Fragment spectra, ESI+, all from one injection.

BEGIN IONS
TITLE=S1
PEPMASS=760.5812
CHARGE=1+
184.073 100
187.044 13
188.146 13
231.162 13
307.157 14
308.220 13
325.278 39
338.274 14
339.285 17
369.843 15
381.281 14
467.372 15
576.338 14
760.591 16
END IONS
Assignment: Fragments: 467.372 C28H51O5+, 308.220 C18H30NO3+, 184.073 C5H15NO4P+. [M+H]+ of PC 34:1, C42H82NO8P (rule-based lipid annotation). Sum composition; the individual chains are not resolved. Retention 9.2 min.

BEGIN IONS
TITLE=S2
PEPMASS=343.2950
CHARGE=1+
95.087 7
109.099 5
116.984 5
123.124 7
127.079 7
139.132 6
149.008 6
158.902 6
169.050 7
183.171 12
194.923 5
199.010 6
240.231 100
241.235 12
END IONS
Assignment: Ion formula C19H39N2O3+; adduct and structure open. Likely class: Carboxylic acids and derivatives. Retention 5.5 min.

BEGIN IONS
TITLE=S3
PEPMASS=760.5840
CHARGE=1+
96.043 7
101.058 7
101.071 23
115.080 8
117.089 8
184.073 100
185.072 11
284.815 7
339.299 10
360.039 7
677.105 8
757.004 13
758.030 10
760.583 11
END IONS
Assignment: Lipid: PC 34:1 (C42H82NO8P, [M+H]+). Retention 9.8 min.

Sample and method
Source given for the study: Homo sapiens
MS platform: maXis
Preparation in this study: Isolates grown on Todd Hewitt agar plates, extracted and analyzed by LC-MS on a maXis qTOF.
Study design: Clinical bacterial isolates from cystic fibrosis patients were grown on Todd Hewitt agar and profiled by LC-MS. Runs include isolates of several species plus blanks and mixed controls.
Run details: material: clinical isolate from cystic fibrosis patient; medium: Todd Hewitt agar
Dataset: CF Strains Todd Hewitt Agar
Accession: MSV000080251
